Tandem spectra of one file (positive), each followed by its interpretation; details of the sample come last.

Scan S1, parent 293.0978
86.0602 0.07 (C4H8NO+)
88.0395 0.05 (C3H6NO2+)
102.0551 0.03 (C4H8NO2+)
104.0704 0.01 (C4H10NO2+)
114.0551 0.08 (C5H8NO2+)
132.0657 0.64 (C5H10NO3+)
160.0607 1.00 (C6H10NO4+ from *CCN(CC(=O)O)CC(=O)O)
222.0706 0.01
247.0917 0.02 (C9H15N2O6+)
262.0873 0.01
263.0961 0.03
What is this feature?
[M+H]+ of EDTA (C10H16N2O8); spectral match. C(C(=O)O)N(CCN(CC(=O)O)CC(=O)O)CC(=O)O. Eluted at 43 s.

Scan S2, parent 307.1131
84.0446 0.01
86.0602 0.17 (C4H8NO+)
88.0395 0.12 (C3H6NO2+)
100.0757 0.03
102.0551 0.17 (C4H8NO2+)
114.0551 0.15 (C5H8NO2+)
116.0707 0.02
128.0707 0.11 (C6H10NO2+)
130.0500 0.01
132.0657 0.64 (C5H10NO3+)
146.0814 0.33 (C6H12NO3+)
160.0607 0.97 (C6H10NO4+)
174.0763 1.00 (C7H12NO4+)
261.1081 0.04
307.1131 0.18 (precursor)
Best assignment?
Ion C11H19N2O8+, likely [M+H]+ of C11H18N2O8; structure open. Estimated probability 1.00. Eluted at 52 s.
Chance of each structure for C11H18N2O8 [M+H]+: CC(C(=O)O)N(CCN(CC(=O)O)CC(=O)O)CC(=O)O, p=0.14; COC(=O)CN(CCN(CC(=O)O)CC(=O)O)CC(=O)O (in silico), p=0.04; CC(CN(CC(=O)O)CC(=O)O)N(CC(=O)O)CC(=O)O, p=0.03; other, p=0.79

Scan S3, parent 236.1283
84.0446 0.01
97.0283 0.01 (C5H5O2+)
126.0550 0.02 (C6H8NO2+)
146.0969 0.01
176.1072 0.21 (C11H14NO+)
190.0860 0.01 (C11H12NO2+)
190.1229 0.07 (C12H16NO+)
192.1019 0.01 (C11H14NO2+)
218.0816 0.01
218.1007 0.01
218.1183 0.01 (C13H16NO2+)
236.1283 1.00 (precursor)
Annotation?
Composition C13H18NO3+; not identified further. Estimated probability 1.00. Eluted at 54 s.

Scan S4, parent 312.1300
81.0450 0.12 (C4H5N2+)
122.0714 0.47 (C6H8N3+)
123.0793 0.16 (C6H9N3+•)
140.0818 0.01
150.0653 0.01
150.1037 0.01
164.0706 0.01
180.0882 0.07 (C7H10N5O+)
248.1138 0.11 (C11H14N5O2+)
276.1074 0.06
294.1195 1.00 (C12H16N5O4+)
295.0933 0.03
295.1281 0.01
What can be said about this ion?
Best formula C12H17N5O5 as [M+H]+; not identified further. Eluted at 56 s.

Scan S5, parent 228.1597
96.0807 0.01 (C6H10N+)
100.1122 0.01
102.0550 0.02 (C4H8NO2+)
105.0699 0.01 (C8H9+)
108.0807 0.02 (C7H10N+)
122.0965 0.03 (C8H12N+)
150.0916 0.02 (C9H12NO+)
163.9402 0.01
164.1070 0.02 (C10H14NO+)
168.1021 0.05 (C9H14NO2+)
181.9509 0.01
182.0813 0.01
182.1168 0.03
192.1380 0.02 (C12H18NO+)
210.0934 0.01
210.1120 0.03
210.1491 0.22 (C12H20NO2+)
228.1596 1.00 (precursor)
Which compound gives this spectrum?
Composition C12H22NO3+; not identified further. Estimated probability 0.98. Eluted at 58 s.

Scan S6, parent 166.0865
103.0545 0.02
107.0495 0.02 (C7H7O+)
107.0729 0.01
110.0600 0.01
120.0809 0.47 (C8H10N+)
121.0649 0.01
124.0762 0.01
131.0491 0.01
137.0835 0.01
138.0551 0.02 (C7H8NO2+)
138.0915 0.35 (C8H12NO+)
142.9672 0.12
143.0020 0.01
148.0396 0.05
148.0759 0.30 (C9H10NO+)
149.0601 0.01
149.0710 0.05
166.0864 1.00 (precursor)
Annotation?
Composition C9H12NO2+; not identified further. Estimated probability 1.00. Eluted at 58 s.
Chance of each structure for C9H11NO2 [M+H]+: Phenylalanine, NC(Cc1ccccc1)C(=O)O, p=0.30; other, p=0.70

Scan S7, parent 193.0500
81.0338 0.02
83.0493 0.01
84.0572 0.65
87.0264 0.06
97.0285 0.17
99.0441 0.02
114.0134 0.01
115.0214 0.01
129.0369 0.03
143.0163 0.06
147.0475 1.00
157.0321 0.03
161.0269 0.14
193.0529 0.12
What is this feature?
Unknown. Eluted at 58 s.

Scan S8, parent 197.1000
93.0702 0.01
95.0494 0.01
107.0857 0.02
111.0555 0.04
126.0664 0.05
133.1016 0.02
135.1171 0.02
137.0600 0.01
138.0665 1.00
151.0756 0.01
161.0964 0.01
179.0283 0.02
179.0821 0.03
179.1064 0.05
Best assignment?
No confident match or formula. Eluted at 61 s.

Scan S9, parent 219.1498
81.0450 0.02 (C4H5N2+)
85.0287 0.07
86.0319 0.04
95.0491 0.01 (C6H7O+)
122.0714 0.07
123.0793 0.01
133.0888 0.01
160.0688 0.01
160.1126 0.05 (C11H14N+)
172.9429 0.01
172.9546 0.01
174.1279 0.06 (C12H16N+)
190.9526 0.03
202.1230 0.13 (C13H16NO+)
219.1496 1.00 (precursor)
Which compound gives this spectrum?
Composition C13H19N2O+; not identified further. Estimated probability 0.96. Eluted at 62 s.

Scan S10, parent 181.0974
79.0543 0.02
93.0699 0.02 (C7H9+)
95.0491 0.02
107.0855 0.02 (C8H11+)
111.9684 0.02
121.0649 0.02 (C8H9O+)
121.1015 0.03
123.0804 0.03 (C8H11O+)
129.9788 0.02
135.0552 0.02
135.0810 0.04
139.0869 0.11 (C7H11N2O+)
140.0707 0.03 (C7H10NO2+)
153.0662 0.02 (C7H9N2O2+)
153.1022 0.03 (C8H13N2O+)
163.0868 0.52 (C9H11N2O+)
163.1108 0.02
181.0971 1.00 (precursor)
Which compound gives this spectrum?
Composition C9H13N2O2+; not identified further. Estimated probability 1.00. Eluted at 64 s.

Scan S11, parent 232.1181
80.0496 0.29 (C5H6N+)
85.0286 0.52 (C4H5O2+)
99.0441 0.11 (C5H7O2+)
102.0551 0.23 (C4H8NO2+)
108.0809 0.18 (C7H10N+)
109.0648 0.22 (C7H9O+)
126.0916 0.19 (C7H12NO+)
127.0757 0.23 (C7H11O2+)
136.0759 0.24 (C8H10NO+)
143.0706 0.23 (C7H11O3+)
154.0864 0.86 (C8H12NO2+)
155.0703 0.30 (C8H11O3+)
172.0970 1.00 (C8H14NO3+)
173.0813 0.09 (C8H13O4+)
190.1072 0.28 (C8H16NO4+)
196.0964 0.18 (C10H14NO3+)
214.1072 0.30 (C10H16NO4+)
232.1178 0.34 (precursor)
Annotation?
Ion C10H18NO5+, likely [M+H]+ of C10H17NO5; structure open. Estimated probability 0.86. Eluted at 98 s.

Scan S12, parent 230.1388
85.0648 0.04 (C5H9O+)
86.0964 0.01
98.0599 0.01
110.0962 0.01
116.0705 0.03
128.0703 0.01
135.0800 0.01
138.0915 0.39 (C8H12NO+)
152.0702 0.03
170.1177 1.00 (C9H16NO2+)
180.1014 0.03
184.0962 0.02
198.0753 0.02
198.1488 0.01
212.0918 0.02
212.1278 0.03
213.1316 0.06
230.1380 0.97 (precursor)
Which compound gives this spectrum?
Ion C11H20NO4+, likely [M+H]+ of C11H19NO4; structure open. Estimated probability 0.78. Eluted at 131 s.

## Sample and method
Sample origin: Pseudo-nitzschia multiseries
Mass spectrometer: Q-Exactive
Study design: Untargeted metabolomics of dissolved organic matter from cultures of five Pseudo-nitzschia species and from coastal seawater samples. Cultures were sampled as filtered (DOM) or unfiltered material, alongside culture medium and procedure blanks.
Extract: unfiltered
Material: culture dissolved organic matter
Title: Pseudonitzschia Metabolomes
Keywords: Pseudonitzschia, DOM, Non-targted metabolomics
